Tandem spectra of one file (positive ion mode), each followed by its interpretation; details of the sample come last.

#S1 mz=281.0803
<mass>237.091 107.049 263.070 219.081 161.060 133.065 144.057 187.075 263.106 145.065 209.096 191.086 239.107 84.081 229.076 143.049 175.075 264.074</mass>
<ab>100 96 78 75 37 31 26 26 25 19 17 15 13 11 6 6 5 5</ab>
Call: The ion is best explained as C17H13O4+. Observed at 3.3 min.
Fragment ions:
- 107.049 C7H7O+
- 133.065 C9H9O+
- 143.049 C10H7O+
- 144.057 C10H8O+•
- 145.065 C10H9O+
- 161.060 C10H9O2+
- 191.086 C15H11+ (C2H2O4 lost)
- 209.096 C15H13O+ (C2O3 lost)
- 219.081 C16H11O+ (CH2O3 lost)
- 237.091 C16H13O2+ (CO2 lost)
- 263.070 C17H11O3+ (H2O lost)

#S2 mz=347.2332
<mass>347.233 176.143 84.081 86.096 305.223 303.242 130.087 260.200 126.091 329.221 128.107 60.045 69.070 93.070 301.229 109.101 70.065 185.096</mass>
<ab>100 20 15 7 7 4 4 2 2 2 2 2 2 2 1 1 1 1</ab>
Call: Composition C20H31N2O3+; not identified further. Likely class: Carboxylic acids and derivatives. Confidence 0.92. Observed at 3.4 min.
Fragment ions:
- 60.045 C2H6NO+
- 69.070 C5H9+
- 70.065 C4H8N+
- 84.081 C5H10N+
- 86.096 C5H12N+
- 93.070 C7H9+
- 109.101 C8H13+
- 126.091 C7H12NO+
- 128.107 C7H14NO+
- 130.087 C6H12NO2+
- 176.143 C12H18N+
- 185.096 C13H13O+
- 260.200 C17H26NO+ (C3H5NO2 lost)
- 303.242 C19H31N2O+ (CO2 lost)
- 305.223 C18H29N2O2+ (C2H2O lost)
- 329.221 C20H29N2O2+ (H2O lost)
- 347.233 precursor

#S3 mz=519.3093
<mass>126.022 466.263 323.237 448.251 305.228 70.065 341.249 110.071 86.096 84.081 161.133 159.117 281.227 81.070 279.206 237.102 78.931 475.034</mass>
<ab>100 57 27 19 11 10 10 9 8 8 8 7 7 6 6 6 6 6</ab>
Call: Likely formula C25H43NO7S ([M+NH4]+, ion C25H47N2O7S+). Likely class: Steroids and steroid derivatives. Confidence 0.93. Observed at 3.4 min.
Fragment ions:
- 70.065 C4H8N+
- 81.070 C6H9+
- 84.081 C5H10N+
- 86.096 C5H12N+
- 126.022 C2H8NO3S+
- 159.117 C12H15+
- 161.133 C12H17+
- 237.102 C15H13N2O+
- 279.206 C16H27N2O2+
- 281.227 C21H29+
- 305.228 C23H29+
- 341.249 C20H37O2S+
- 448.251 C25H38NO4S+ (H9NO3 lost)
- 466.263 C25H40NO5S+ (2 H2O + NH3 lost)
Chance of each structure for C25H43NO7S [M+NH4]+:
- CC(CC(=O)NCCS(=O)(=O)O)C1CCC2C3C(O)C(O)C4CC(O)CCC4(C)C3CCC12C (in silico), p=15%
- CC(CC(=O)NCCS(=O)(=O)O)C1CCC2C3C(O)CC4CC(O)CCC4(C)C3CC(O)C12C, p=5%
- none of these, p=80%

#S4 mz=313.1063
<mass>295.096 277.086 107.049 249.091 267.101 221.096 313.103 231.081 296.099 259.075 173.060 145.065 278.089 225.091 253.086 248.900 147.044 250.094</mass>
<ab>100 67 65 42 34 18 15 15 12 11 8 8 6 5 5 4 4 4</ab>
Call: Composition C18H17O5+; not identified further. Confidence 1.00. Observed at 3.4 min.
Fragment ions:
- 107.049 C7H7O+
- 145.065 C10H9O+
- 147.044 C9H7O2+
- 173.060 C11H9O2+
- 221.096 C16H13O+ (C2H4O4 lost)
- 225.091 C15H13O2+ (C3H4O3 lost)
- 231.081 C17H11O+ (CH6O4 lost)
- 249.091 C17H13O2+ (CH2O2 + H2O lost)
- 253.086 C16H13O3+ (C2H4O2 lost)
- 259.075 C18H11O2+ (3 H2O lost)
- 267.101 C17H15O3+ (CH2O2 lost)
- 277.086 C18H13O3+ (2 H2O lost)
- 295.096 C18H15O4+ (H2O lost)
- 313.103 precursor

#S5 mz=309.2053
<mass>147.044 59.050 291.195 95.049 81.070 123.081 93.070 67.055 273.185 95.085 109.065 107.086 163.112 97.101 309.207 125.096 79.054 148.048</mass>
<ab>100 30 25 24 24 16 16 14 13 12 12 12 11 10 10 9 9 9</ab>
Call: Composition C18H29O4+; not identified further. Confidence 1.00. Observed at 3.5 min.
Fragment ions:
- 59.050 C3H7O+
- 67.055 C5H7+
- 79.054 C6H7+
- 81.070 C6H9+
- 93.070 C7H9+
- 95.049 C6H7O+
- 95.085 C7H11+
- 97.101 C7H13+
- 107.086 C8H11+
- 109.065 C7H9O+
- 123.081 C8H11O+
- 125.096 C8H13O+
- 147.044 C9H7O2+
- 163.112 C11H15O+
- 273.185 C18H25O2+ (2 H2O lost)
- 291.195 C18H27O3+ (H2O lost)
- 309.207 precursor

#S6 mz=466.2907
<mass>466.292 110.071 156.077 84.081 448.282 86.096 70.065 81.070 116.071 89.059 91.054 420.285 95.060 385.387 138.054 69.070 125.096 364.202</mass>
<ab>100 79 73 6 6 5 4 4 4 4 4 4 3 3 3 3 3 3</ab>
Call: Tentative composition C24H40N3O6+. Confidence 0.64. Observed at 3.5 min.
Fragment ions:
- 70.065 C4H8N+
- 81.070 C6H9+
- 84.081 C5H10N+
- 86.096 C5H12N+
- 91.054 C7H7+
- 95.060 C5H7N2+
- 110.071 C5H8N3+
- 116.071 C5H10NO2+
- 156.077 C6H10N3O2+
- 420.285 C23H38N3O4+ (CH2O2 lost)
- 448.282 C24H38N3O5+ (H2O lost)
- 466.292 precursor

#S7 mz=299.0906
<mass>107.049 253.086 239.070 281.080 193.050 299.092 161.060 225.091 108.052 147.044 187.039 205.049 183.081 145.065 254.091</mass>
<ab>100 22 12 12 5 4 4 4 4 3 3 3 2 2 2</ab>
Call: Composition C17H15O5+; not identified further. Confidence 1.00. Observed at 3.5 min.
Fragment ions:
- 107.049 C7H7O+
- 193.050 C10H9O4+
- 239.070 C15H11O3+ (C2H4O2 lost)
- 253.086 C16H13O3+ (CH2O2 lost)
- 281.080 C17H13O4+ (H2O lost)
- 299.092 precursor

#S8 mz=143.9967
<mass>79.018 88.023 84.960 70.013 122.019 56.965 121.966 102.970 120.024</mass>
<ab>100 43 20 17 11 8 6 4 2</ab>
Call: Unassigned. Observed at 3.7 min.

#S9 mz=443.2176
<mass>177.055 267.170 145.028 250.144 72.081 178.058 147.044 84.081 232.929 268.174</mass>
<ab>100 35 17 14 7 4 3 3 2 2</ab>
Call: Composition C24H31N2O6+; not identified further. Likely class: Cinnamic acids and derivatives. Confidence 0.95. Observed at 3.7 min.
Fragment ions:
- 72.081 C4H10N+
- 145.028 C9H5O2+
- 177.055 C10H9O3+
- 250.144 C14H20NO3+
- 267.170 C14H23N2O3+

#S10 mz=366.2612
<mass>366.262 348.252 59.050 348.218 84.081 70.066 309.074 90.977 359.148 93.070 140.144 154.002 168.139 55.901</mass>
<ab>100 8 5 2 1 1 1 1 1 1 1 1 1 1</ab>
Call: Likely formula C19H37NO4 ([M+Na]+, ion C19H37NNaO4+). This ion alone may not settle the call. Confidence 0.92. Observed at 3.9 min.
Fragment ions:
- 59.050 C3H7O+
- 70.066 C4H8N+
- 84.081 C5H10N+
- 93.070 C7H9+
- 140.144 C9H18N+
- 168.139 C10H18NO+
- 348.252 C19H35NNaO3+ (H2O lost)
- 366.262 precursor

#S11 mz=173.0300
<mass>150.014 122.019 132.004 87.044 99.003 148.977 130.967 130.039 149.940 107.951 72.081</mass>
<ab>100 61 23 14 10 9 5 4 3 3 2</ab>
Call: Unassigned. Observed at 3.9 min.

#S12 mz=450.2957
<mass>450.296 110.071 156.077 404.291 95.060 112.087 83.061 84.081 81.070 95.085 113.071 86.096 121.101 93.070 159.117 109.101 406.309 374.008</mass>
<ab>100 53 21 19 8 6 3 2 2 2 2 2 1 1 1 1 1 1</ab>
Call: Tentative composition C24H40N3O5+. Confidence 0.58. Observed at 3.9 min.
Fragment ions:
- 83.061 C4H7N2+
- 84.081 C5H10N+
- 95.060 C5H7N2+
- 110.071 C5H8N3+
- 112.087 C5H10N3+
- 156.077 C6H10N3O2+
- 404.291 C23H38N3O3+ (CH2O2 lost)
- 450.296 precursor

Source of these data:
Species: Mus musculus
Instrument: Q Exactive
Preparation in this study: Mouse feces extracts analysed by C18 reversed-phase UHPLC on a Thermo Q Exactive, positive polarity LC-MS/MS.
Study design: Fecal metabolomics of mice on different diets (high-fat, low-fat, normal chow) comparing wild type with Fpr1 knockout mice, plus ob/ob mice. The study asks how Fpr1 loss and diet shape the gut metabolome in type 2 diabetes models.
Medium: normal chow diet
Material: feces
Genotype: Fpr1 knockout
Data set: SEED - Fpr1
Tags: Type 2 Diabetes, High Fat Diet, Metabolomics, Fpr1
